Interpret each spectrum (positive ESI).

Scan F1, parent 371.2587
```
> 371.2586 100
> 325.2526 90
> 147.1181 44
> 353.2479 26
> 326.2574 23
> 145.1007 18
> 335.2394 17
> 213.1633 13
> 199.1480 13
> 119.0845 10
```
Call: The ion is C24H35O3+. Likely class: Steroids and steroid derivatives. Estimated probability 1.00. It comes off at 5.1 min.
Structure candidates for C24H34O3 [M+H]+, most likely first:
- CC(CCC(=O)O)C1CCC2C3C=CC4C=CCCC4(C)C3CC(=O)C12C (in silico): 0.10
- 3-Oxo-5beta-chola-8(14),11-dien-24-oic Acid, CC(CCC(=O)O)C1CCC2=C3CCC4CC(=O)CCC4(C)C3C=CC21C: 0.04
- other: 0.86
Peaks:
- m/z 145.1007 C11H13+
- m/z 199.1480 C15H19+
- m/z 213.1633 C16H21+
- m/z 325.2526 C23H33O+
- m/z 353.2479 C24H33O2+
- m/z 371.2586 precursor

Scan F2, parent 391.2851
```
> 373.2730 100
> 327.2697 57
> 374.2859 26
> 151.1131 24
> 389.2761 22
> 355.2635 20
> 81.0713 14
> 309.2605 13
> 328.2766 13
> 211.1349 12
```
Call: The ion is C24H39O4+. Estimated probability 0.97. It comes off at 4.8 min.
Peaks:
- m/z 327.2697 C23H35O+
- m/z 328.2766 C23H36O+•
- m/z 355.2635 C24H35O2+
- m/z 373.2730 C24H37O3+

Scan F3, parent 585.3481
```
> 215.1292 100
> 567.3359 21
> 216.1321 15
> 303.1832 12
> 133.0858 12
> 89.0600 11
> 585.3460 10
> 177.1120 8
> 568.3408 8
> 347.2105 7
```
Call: Ion C27H53O13+, likely [M+H]+ of C27H52O13; structure open. Estimated probability 0.94. It comes off at 3.8 min.
Structure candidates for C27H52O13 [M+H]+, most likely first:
- O=C(O)CCCCCCCC(=O)OCCOCCOCCOCCOCCOCCOCCOCCOCCO (in silico): 0.17
- O=C(CCCCCCCC(=O)OCCOCCOCCOCCOCCO)OCCOCCOCCOCCO (in silico): 0.04
- other: 0.79
Peaks:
- m/z 89.0600 C4H9O2+
- m/z 177.1120 C8H17O4+
- m/z 215.1292 C11H19O4+
- m/z 567.3359 C27H51O12+
- m/z 585.3460 precursor

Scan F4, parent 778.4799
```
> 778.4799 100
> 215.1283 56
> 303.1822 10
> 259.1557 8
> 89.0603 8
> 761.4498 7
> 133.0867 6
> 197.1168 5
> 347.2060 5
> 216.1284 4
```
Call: Ion C35H72NO17+, likely [M+NH4]+ of C35H68O17; structure open. Estimated probability 0.94. It comes off at 4.0 min.
Structure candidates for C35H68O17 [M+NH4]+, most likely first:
- O=C(O)CCCCCCCC(=O)OCCOCCOCCOCCOCCOCCOCCOCCOCCOCCOCCOCCOCCO (in silico): 0.22
- other: 0.78
Peaks:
- m/z 89.0603 C4H9O2+
- m/z 197.1168 C11H17O3+
- m/z 215.1283 C11H19O4+
- m/z 259.1557 C13H23O5+
- m/z 303.1822 C15H27O6+
- m/z 347.2060 C17H31O7+
- m/z 761.4498 C35H69O17+
- m/z 778.4799 precursor

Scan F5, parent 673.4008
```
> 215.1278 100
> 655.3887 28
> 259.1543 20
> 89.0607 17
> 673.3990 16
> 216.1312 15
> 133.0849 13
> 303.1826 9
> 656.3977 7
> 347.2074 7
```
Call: Ion C31H61O15+, likely [M+H]+ of C31H60O15; structure open. Estimated probability 0.96. It comes off at 3.9 min.
Structure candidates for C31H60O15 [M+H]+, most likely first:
- O=C(O)CCCCCCCC(=O)OCCOCCOCCOCCOCCOCCOCCOCCOCCOCCOCCO (in silico): 0.22
- other: 0.78
Peaks:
- m/z 89.0607 C4H9O2+
- m/z 215.1278 C11H19O4+
- m/z 259.1543 C13H23O5+
- m/z 347.2074 C17H31O7+
- m/z 655.3887 C31H59O14+
- m/z 673.3990 precursor

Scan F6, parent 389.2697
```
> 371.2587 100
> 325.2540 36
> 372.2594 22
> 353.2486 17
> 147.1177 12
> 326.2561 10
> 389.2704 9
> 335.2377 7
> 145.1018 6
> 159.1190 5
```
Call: The ion is C24H37O4+. Likely class: Steroids and steroid derivatives. Estimated probability 1.00. It comes off at 5.1 min.
Peaks:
- m/z 145.1018 C11H13+
- m/z 147.1177 C11H15+
- m/z 325.2540 C23H33O+
- m/z 335.2377 C24H31O+
- m/z 353.2486 C24H33O2+
- m/z 371.2587 C24H35O3+
- m/z 389.2704 precursor

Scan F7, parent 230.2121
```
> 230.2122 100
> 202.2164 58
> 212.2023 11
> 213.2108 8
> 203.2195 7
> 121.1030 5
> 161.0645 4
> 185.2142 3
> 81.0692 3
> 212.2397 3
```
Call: Ion C13H28NO2+, likely [M+H]+ of C13H27NO2; structure open. Estimated probability 0.94. It comes off at 5.1 min.
Peaks:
- m/z 81.0692 C6H9+
- m/z 202.2164 C12H28NO+
- m/z 212.2023 C13H26NO+
- m/z 230.2122 precursor

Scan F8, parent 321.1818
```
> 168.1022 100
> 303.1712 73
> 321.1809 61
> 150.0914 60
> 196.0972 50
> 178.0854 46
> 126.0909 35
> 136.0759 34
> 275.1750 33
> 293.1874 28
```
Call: Ion C17H25N2O4+, likely [M+H]+ of C17H24N2O4; structure open. Estimated probability 0.91. It comes off at 3.4 min.
Peaks:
- m/z 126.0909 C7H12NO+
- m/z 136.0759 C8H10NO+
- m/z 150.0914 C9H12NO+
- m/z 168.1022 C9H14NO2+
- m/z 178.0854 C10H12NO2+
- m/z 196.0972 C10H14NO3+
- m/z 275.1750 C16H23N2O2+
- m/z 293.1874 C16H25N2O3+
- m/z 303.1712 C17H23N2O3+
- m/z 321.1809 precursor

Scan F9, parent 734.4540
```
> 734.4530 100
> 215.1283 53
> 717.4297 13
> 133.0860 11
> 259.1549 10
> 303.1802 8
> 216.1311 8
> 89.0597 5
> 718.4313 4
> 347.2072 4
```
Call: Ion C33H68NO16+, likely [M+NH4]+ of C33H64O16; structure open. Estimated probability 0.93. It comes off at 3.9 min.
Structure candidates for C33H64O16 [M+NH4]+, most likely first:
- O=C(O)CCCCCCCC(=O)OCCOCCOCCOCCOCCOCCOCCOCCOCCOCCOCCOCCO (in silico): 0.19
- other: 0.81
Peaks:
- m/z 89.0597 C4H9O2+
- m/z 215.1283 C11H19O4+
- m/z 259.1549 C13H23O5+
- m/z 303.1802 C15H27O6+
- m/z 347.2072 C17H31O7+
- m/z 717.4297 C33H65O16+
- m/z 734.4530 precursor

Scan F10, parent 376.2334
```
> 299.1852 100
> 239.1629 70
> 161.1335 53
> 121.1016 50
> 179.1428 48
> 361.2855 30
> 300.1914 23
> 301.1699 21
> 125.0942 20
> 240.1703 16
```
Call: Ion C18H34NO7+, likely [M+NH4]+ of C18H30O7; structure open. Estimated probability 0.93. It comes off at 4.6 min.
Peaks:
- m/z 121.1016 C9H13+
- m/z 161.1335 C12H17+
- m/z 179.1428 C12H19O+
- m/z 239.1629 C14H23O3+
- m/z 299.1852 C16H27O5+

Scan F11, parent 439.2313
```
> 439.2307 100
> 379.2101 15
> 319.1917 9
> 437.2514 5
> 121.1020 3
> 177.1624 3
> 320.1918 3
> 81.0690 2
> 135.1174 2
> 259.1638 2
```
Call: Ion C21H36NaO8+, likely [M+Na]+ of C21H36O8; structure open. Likely class: Carboxylic acids and derivatives. Estimated probability 0.95. It comes off at 5.6 min.
Peaks:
- m/z 81.0690 C6H9+
- m/z 121.1020 C9H13+
- m/z 135.1174 C10H15+
- m/z 319.1917 C19H27O4+
- m/z 379.2101 C19H32NaO6+
- m/z 439.2307 precursor

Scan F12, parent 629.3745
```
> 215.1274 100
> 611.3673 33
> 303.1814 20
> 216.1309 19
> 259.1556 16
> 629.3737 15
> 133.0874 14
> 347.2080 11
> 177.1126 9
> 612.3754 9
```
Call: Ion C29H57O14+, likely [M+H]+ of C29H56O14; structure open. Estimated probability 0.97. It comes off at 3.9 min.
Structure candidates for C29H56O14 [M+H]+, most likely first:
- O=C(O)CCCCCCCC(=O)OCCOCCOCCOCCOCCOCCOCCOCCOCCOCCO (in silico): 0.20
- other: 0.80
Peaks:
- m/z 177.1126 C8H17O4+
- m/z 215.1274 C11H19O4+
- m/z 259.1556 C13H23O5+
- m/z 303.1814 C15H27O6+
- m/z 347.2080 C17H31O7+
- m/z 611.3673 C29H55O13+
- m/z 629.3737 precursor

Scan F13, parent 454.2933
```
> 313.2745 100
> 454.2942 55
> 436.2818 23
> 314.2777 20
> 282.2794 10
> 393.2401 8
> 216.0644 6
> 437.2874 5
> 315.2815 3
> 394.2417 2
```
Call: Level 3: LPE 16:0 | C21H44NO7P | [M+H]+. Branching and the place of the chain on the backbone are not determined. It comes off at 5.8 min.
Peaks:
- m/z 282.2794 C18H36NO+
- m/z 313.2745 C19H37O3+
- m/z 393.2401 C19H38O6P+
- m/z 436.2818 C21H43NO6P+
- m/z 454.2942 precursor

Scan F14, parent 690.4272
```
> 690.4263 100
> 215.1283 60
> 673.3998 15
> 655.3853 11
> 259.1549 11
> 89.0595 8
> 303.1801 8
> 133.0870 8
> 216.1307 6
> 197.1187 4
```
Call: Ion C31H64NO15+, likely [M+NH4]+ of C31H60O15; structure open. Estimated probability 0.94. It comes off at 3.9 min.
Structure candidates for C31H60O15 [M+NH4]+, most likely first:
- O=C(O)CCCCCCCC(=O)OCCOCCOCCOCCOCCOCCOCCOCCOCCOCCOCCO (in silico): 0.19
- other: 0.81
Peaks:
- m/z 89.0595 C4H9O2+
- m/z 215.1283 C11H19O4+
- m/z 259.1549 C13H23O5+
- m/z 303.1801 C15H27O6+
- m/z 673.3998 C31H61O15+
- m/z 690.4263 precursor

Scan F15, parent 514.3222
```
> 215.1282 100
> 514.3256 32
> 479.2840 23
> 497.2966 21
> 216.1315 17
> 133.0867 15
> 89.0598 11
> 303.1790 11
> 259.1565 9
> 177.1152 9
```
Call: Ion C23H48NO11+, likely [M+NH4]+ of C23H44O11; structure open. Estimated probability 0.94. It comes off at 3.7 min.
Structure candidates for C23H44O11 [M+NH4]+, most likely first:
- O=C(O)CCCCCCCC(=O)OCCOCCOCCOCCOCCOCCOCCO (in silico): 0.20
- other: 0.80
Peaks:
- m/z 89.0598 C4H9O2+
- m/z 215.1282 C11H19O4+
- m/z 479.2840 C23H43O10+
- m/z 497.2966 C23H45O11+
- m/z 514.3256 precursor

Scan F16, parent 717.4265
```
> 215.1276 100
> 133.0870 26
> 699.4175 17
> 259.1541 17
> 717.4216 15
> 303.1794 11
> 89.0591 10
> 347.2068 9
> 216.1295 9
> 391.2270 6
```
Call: Ion C33H65O16+, likely [M+H]+ of C33H64O16; structure open. Estimated probability 0.96. It comes off at 3.9 min.
Structure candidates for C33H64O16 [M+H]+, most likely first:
- O=C(O)CCCCCCCC(=O)OCCOCCOCCOCCOCCOCCOCCOCCOCCOCCOCCOCCO (in silico): 0.21
- other: 0.79
Peaks:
- m/z 89.0591 C4H9O2+
- m/z 215.1276 C11H19O4+
- m/z 259.1541 C13H23O5+
- m/z 303.1794 C15H27O6+
- m/z 347.2068 C17H31O7+
- m/z 391.2270 C26H31O3+
- m/z 699.4175 C33H63O15+
- m/z 717.4216 precursor

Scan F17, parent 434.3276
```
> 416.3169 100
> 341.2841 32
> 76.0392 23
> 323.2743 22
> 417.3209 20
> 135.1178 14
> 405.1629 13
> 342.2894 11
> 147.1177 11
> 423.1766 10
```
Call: [M+H]+ of C26H43NO4. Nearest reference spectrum Glycolithocholic acid, CC(CCC(=O)NCC(=O)O)C1CCC2C3CCC4CC(O)CCC4(C)C3CCC12C; the fit is partial, so an isomer is as likely. (Lipids and lipid-like molecules > Steroids and steroid derivatives). It comes off at 5.2 min.
Peaks:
- m/z 76.0392 C2H6NO2+
- m/z 323.2743 C24H35+
- m/z 341.2841 C24H37O+
- m/z 416.3169 C26H42NO3+

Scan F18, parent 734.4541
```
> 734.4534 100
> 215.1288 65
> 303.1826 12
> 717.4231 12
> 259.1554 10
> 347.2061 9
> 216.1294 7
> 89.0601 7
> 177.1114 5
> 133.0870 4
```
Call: Ion C33H68NO16+, likely [M+NH4]+ of C33H64O16; structure open. Estimated probability 0.93. It comes off at 3.9 min.
Structure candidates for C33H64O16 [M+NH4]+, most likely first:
- O=C(O)CCCCCCCC(=O)OCCOCCOCCOCCOCCOCCOCCOCCOCCOCCOCCOCCO (in silico): 0.19
- other: 0.81
Peaks:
- m/z 89.0601 C4H9O2+
- m/z 177.1114 C8H17O4+
- m/z 215.1288 C11H19O4+
- m/z 259.1554 C13H23O5+
- m/z 303.1826 C18H25NO3+•
- m/z 347.2061 C17H31O7+
- m/z 717.4231 C33H65O16+
- m/z 734.4534 precursor

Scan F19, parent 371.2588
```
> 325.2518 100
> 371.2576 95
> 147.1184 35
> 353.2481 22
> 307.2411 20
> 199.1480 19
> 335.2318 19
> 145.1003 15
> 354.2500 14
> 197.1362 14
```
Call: The ion is C24H35O3+. Likely class: Steroids and steroid derivatives. Estimated probability 1.00. It comes off at 5.1 min.
Structure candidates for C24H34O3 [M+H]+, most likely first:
- CC(CCC(=O)O)C1CCC2C3C=CC4C=CCCC4(C)C3CC(=O)C12C (in silico): 0.10
- 3-Oxo-5beta-chola-8(14),11-dien-24-oic Acid, CC(CCC(=O)O)C1CCC2=C3CCC4CC(=O)CCC4(C)C3C=CC21C: 0.04
- other: 0.86
Peaks:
- m/z 145.1003 C11H13+
- m/z 199.1480 C15H19+
- m/z 307.2411 C23H31+
- m/z 325.2518 C23H33O+
- m/z 353.2481 C24H33O2+
- m/z 371.2576 precursor

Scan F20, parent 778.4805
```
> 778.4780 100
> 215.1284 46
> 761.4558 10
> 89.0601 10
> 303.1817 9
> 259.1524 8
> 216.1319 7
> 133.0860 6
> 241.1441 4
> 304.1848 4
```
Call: Ion C35H72NO17+, likely [M+NH4]+ of C35H68O17; structure open. Estimated probability 0.94. It comes off at 4.0 min.
Structure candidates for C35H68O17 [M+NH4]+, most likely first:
- O=C(O)CCCCCCCC(=O)OCCOCCOCCOCCOCCOCCOCCOCCOCCOCCOCCOCCOCCO (in silico): 0.20
- other: 0.80
Peaks:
- m/z 89.0601 C4H9O2+
- m/z 215.1284 C11H19O4+
- m/z 241.1441 C13H21O4+
- m/z 303.1817 C15H27O6+
- m/z 761.4558 C35H69O17+
- m/z 778.4780 precursor

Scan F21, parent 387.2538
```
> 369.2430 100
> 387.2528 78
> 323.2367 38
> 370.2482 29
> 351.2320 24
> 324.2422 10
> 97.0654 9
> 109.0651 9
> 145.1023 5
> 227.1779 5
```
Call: The ion is C24H35O4+. Likely class: Steroids and steroid derivatives. Estimated probability 1.00. It comes off at 4.7 min.
Peaks:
- m/z 97.0654 C6H9O+
- m/z 109.0651 C7H9O+
- m/z 145.1023 C11H13+
- m/z 323.2367 C23H31O+
- m/z 351.2320 C24H31O2+
- m/z 369.2430 C24H33O3+
- m/z 387.2528 precursor

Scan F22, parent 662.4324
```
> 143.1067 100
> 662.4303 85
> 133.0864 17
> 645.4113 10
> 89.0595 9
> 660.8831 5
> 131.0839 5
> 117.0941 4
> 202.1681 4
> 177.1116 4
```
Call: The ion is C30H64NO14+. Estimated probability 0.91. It comes off at 4.3 min.
Peaks:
- m/z 89.0595 C4H9O2+
- m/z 143.1067 C8H15O2+
- m/z 662.4303 precursor

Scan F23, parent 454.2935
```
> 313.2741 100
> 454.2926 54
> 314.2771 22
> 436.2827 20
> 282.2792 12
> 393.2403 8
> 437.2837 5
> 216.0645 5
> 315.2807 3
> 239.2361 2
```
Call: Fragments are those of a lysophosphatidylethanolamine. Mass fits LPE 16:0, C21H44NO7P, as [M+H]+. Branching and the place of the chain on the backbone are not determined. It comes off at 5.7 min.
Peaks:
- m/z 282.2792 C18H36NO+
- m/z 313.2741 C19H37O3+
- m/z 393.2403 C19H38O6P+
- m/z 436.2827 C21H43NO6P+
- m/z 454.2926 precursor

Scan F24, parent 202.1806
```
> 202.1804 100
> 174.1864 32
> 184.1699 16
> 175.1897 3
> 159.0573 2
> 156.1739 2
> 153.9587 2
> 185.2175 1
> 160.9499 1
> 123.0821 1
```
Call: Ion C11H24NO2+, likely [M+H]+ of C11H23NO2; structure open. Estimated probability 0.96. It comes off at 4.3 min.
Structure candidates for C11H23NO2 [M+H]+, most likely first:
- CCCCCCCCN(C=O)CCO (in silico): 0.18
- other: 0.82
Peaks:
- m/z 156.1739 C10H22N+
- m/z 174.1864 C10H24NO+
- m/z 184.1699 C11H22NO+
- m/z 202.1804 precursor

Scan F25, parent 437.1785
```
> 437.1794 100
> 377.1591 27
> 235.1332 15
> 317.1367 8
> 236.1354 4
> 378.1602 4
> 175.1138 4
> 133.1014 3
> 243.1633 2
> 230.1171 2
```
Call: Ion C20H30NaO9+, likely [M+Na]+ of C20H30O9; structure open. Likely class: Carboxylic acids and derivatives. Estimated probability 0.94. It comes off at 4.2 min.
Structure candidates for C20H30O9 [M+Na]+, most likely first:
- C=C(CCOC(C)=O)CC1CC(OC(C)=O)C(OC(C)=O)C(CCOC(C)=O)O1: 0.11
- CC(=O)OC(C)CC(CC(CC1CC2CC(CC(=O)O2)O1)OC(C)=O)OC(C)=O (in silico): 0.09
- CC(=O)OC(C)CC(CC(CC1CC(OC(C)=O)C=CO1)OC(C)=O)OC(C)=O (in silico): 0.05
- C=CC(CC(COC(C)=O)OC(C)=O)OC(C=C)CC(COC(C)=O)OC(C)=O: 0.04
- other: 0.71
Peaks:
- m/z 235.1332 C14H19O3+
- m/z 437.1794 precursor

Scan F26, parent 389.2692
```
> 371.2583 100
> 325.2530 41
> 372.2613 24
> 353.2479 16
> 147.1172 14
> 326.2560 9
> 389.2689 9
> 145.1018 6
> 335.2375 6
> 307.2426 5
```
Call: The ion is C24H37O4+. Likely class: Steroids and steroid derivatives. Estimated probability 1.00. It comes off at 5.1 min.
Peaks:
- m/z 145.1018 C11H13+
- m/z 147.1172 C11H15+
- m/z 307.2426 C23H31+
- m/z 325.2530 C23H33O+
- m/z 335.2375 C24H31O+
- m/z 353.2479 C24H33O2+
- m/z 371.2583 C24H35O3+
- m/z 389.2689 precursor

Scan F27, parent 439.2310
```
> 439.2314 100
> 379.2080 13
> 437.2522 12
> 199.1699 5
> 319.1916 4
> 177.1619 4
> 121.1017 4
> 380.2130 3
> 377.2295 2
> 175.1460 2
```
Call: Ion C21H36NaO8+, likely [M+Na]+ of C21H36O8; structure open. Likely class: Carboxylic acids and derivatives. Estimated probability 0.96. It comes off at 5.6 min.
Peaks:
- m/z 121.1017 C9H13+
- m/z 199.1699 C12H23O2+
- m/z 319.1916 C19H27O4+
- m/z 377.2295 C20H34NaO5+
- m/z 379.2080 C19H32NaO6+
- m/z 439.2314 precursor

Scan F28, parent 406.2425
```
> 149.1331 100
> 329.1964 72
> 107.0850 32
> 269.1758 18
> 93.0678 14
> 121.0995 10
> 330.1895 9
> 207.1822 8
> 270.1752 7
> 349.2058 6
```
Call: Ion C19H36NO8+, likely [M+NH4]+ of C19H32O8; structure open. Likely class: Carboxylic acids and derivatives. Estimated probability 0.93. It comes off at 5.2 min.
Peaks:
- m/z 107.0850 C8H11+
- m/z 149.1331 C11H17+
- m/z 269.1758 C15H25O4+
- m/z 329.1964 C17H29O6+
- m/z 330.1895 C16H28NO6+

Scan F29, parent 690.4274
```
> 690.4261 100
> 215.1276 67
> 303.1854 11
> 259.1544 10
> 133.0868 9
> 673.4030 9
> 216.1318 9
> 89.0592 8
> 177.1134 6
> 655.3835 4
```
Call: Ion C31H64NO15+, likely [M+NH4]+ of C31H60O15; structure open. Estimated probability 0.93. It comes off at 3.9 min.
Structure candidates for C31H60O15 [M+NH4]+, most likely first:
- O=C(O)CCCCCCCC(=O)OCCOCCOCCOCCOCCOCCOCCOCCOCCOCCOCCO (in silico): 0.19
- other: 0.81
Peaks:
- m/z 89.0592 C4H9O2+
- m/z 215.1276 C11H19O4+
- m/z 259.1544 C13H23O5+
- m/z 673.4030 C31H61O15+
- m/z 690.4261 precursor

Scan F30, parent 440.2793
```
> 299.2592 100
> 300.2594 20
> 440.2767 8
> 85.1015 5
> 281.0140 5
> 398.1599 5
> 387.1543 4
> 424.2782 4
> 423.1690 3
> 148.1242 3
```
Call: [M+H]+ of LPE 15:0, C20H42NO7P (rule-based lipid annotation). It comes off at 5.3 min.
Peaks:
- m/z 85.1015 C6H13+
- m/z 299.2592 C18H35O3+
- m/z 440.2767 precursor

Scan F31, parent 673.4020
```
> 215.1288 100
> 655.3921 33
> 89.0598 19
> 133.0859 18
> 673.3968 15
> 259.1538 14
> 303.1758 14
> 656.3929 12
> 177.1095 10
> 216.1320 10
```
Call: Ion C31H61O15+, likely [M+H]+ of C31H60O15; structure open. Estimated probability 0.96. It comes off at 3.9 min.
Structure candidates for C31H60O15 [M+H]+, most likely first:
- O=C(O)CCCCCCCC(=O)OCCOCCOCCOCCOCCOCCOCCOCCOCCOCCOCCO (in silico): 0.22
- other: 0.78
Peaks:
- m/z 89.0598 C4H9O2+
- m/z 215.1288 C11H19O4+
- m/z 259.1538 C13H23O5+
- m/z 303.1758 C22H23O+
- m/z 655.3921 C31H59O14+
- m/z 673.3968 precursor

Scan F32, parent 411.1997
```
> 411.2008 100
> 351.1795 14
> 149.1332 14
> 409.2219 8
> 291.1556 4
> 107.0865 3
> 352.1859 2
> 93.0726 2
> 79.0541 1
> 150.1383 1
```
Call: Ion C19H32NaO8+, likely [M+Na]+ of C19H32O8; structure open. Likely class: Carboxylic acids and derivatives. Estimated probability 0.96. It comes off at 5.2 min.
Peaks:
- m/z 79.0541 C6H7+
- m/z 107.0865 C8H11+
- m/z 149.1332 C11H17+
- m/z 291.1556 C15H24NaO4+
- m/z 411.2008 precursor

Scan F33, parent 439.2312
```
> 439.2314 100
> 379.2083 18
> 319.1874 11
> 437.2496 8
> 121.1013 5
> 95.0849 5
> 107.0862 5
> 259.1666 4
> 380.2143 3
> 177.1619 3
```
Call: Ion C21H36NaO8+, likely [M+Na]+ of C21H36O8; structure open. Likely class: Carboxylic acids and derivatives. Estimated probability 0.95. It comes off at 5.7 min.
Peaks:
- m/z 95.0849 C7H11+
- m/z 107.0862 C8H11+
- m/z 121.1013 C9H13+
- m/z 259.1666 C15H24NaO2+
- m/z 319.1874 C17H28NaO4+
- m/z 379.2083 C19H32NaO6+
- m/z 439.2314 precursor

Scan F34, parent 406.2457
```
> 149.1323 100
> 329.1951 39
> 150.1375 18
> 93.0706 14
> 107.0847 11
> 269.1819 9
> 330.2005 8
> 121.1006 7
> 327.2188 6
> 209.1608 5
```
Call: Ion C19H36NO8+, likely [M+NH4]+ of C19H32O8; structure open. Likely class: Carboxylic acids and derivatives. Estimated probability 0.95. It comes off at 5.2 min.
Peaks:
- m/z 93.0706 C7H9+
- m/z 107.0847 C8H11+
- m/z 121.1006 C9H13+
- m/z 149.1323 C11H17+
- m/z 327.2188 C18H31O5+
- m/z 329.1951 C17H29O6+

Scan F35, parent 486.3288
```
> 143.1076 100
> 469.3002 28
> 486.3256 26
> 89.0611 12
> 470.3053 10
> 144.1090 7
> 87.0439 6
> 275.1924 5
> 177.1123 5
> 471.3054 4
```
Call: Ion C22H48NO10+, likely [M+NH4]+ of C22H44O10; structure open. Estimated probability 0.95. It comes off at 4.2 min.
Structure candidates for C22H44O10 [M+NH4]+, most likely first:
- CCCCCC(=O)OCCOCCOCCOCCOCCOCCOCCOCCO: 0.45
- other: 0.55
Peaks:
- m/z 87.0439 C4H7O2+
- m/z 143.1076 C8H15O2+
- m/z 177.1123 C8H17O4+
- m/z 469.3002 C22H45O10+

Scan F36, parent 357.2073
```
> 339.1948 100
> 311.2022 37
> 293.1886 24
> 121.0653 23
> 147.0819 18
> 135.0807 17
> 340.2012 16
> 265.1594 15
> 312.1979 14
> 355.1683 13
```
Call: Ion C22H29O4+, likely [M+H]+ of C22H28O4; structure open. Likely class: Steroids and steroid derivatives. Estimated probability 0.94. It comes off at 4.1 min.
Structure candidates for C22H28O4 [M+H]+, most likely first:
- CC(C(=O)O)C1CCC2C3CCC4=CC(=O)C=CC4(C)C3C(=O)CC12C: 0.08
- CC1CC2C3CCC4=CC(=O)C=CC4(C)C3CCC2(C)C1C(=O)C(=O)O: 0.05
- CC(C(=O)O)C1CCC2C3CCC4=CC(=O)C=CC4(C)C3CC(=O)C12C (in silico): 0.05
- CC1CC2C3CCC4=CC(=O)C=CC4(C)C34OC4CC2(C)C1C(=O)CO: 0.04
- other: 0.78
Peaks:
- m/z 121.0653 C8H9O+
- m/z 135.0807 C9H11O+
- m/z 265.1594 C19H21O+
- m/z 293.1886 C21H25O+
- m/z 311.2022 C21H27O2+
- m/z 339.1948 C22H27O3+

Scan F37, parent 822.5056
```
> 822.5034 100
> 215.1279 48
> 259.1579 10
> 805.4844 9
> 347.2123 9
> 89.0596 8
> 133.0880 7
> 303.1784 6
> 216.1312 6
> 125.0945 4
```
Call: The ion is C37H76NO18+. Estimated probability 0.92. It comes off at 4.0 min.
Peaks:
- m/z 89.0596 C4H9O2+
- m/z 215.1279 C11H19O4+
- m/z 259.1579 C16H21NO2+•
- m/z 303.1784 C15H27O6+
- m/z 805.4844 C37H73O18+
- m/z 822.5034 precursor

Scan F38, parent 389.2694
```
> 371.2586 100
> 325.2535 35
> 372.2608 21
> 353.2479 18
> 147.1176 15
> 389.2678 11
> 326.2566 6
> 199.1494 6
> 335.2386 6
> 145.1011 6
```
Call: The ion is C24H37O4+. Likely class: Steroids and steroid derivatives. Estimated probability 1.00. It comes off at 5.0 min.
Peaks:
- m/z 145.1011 C11H13+
- m/z 147.1176 C11H15+
- m/z 199.1494 C15H19+
- m/z 325.2535 C23H33O+
- m/z 335.2386 C24H31O+
- m/z 353.2479 C24H33O2+
- m/z 371.2586 C24H35O3+
- m/z 389.2678 precursor

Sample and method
Source: Homo sapiens
Mass spectrometer: maXis
Study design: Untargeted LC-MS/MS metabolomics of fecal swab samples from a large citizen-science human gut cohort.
Clinical group: unhealthy (not otherwise specified)
Extract: 90% ethanol, resuspended in 50% methanol
Material: feces
Study: AmericanGut3K dataset
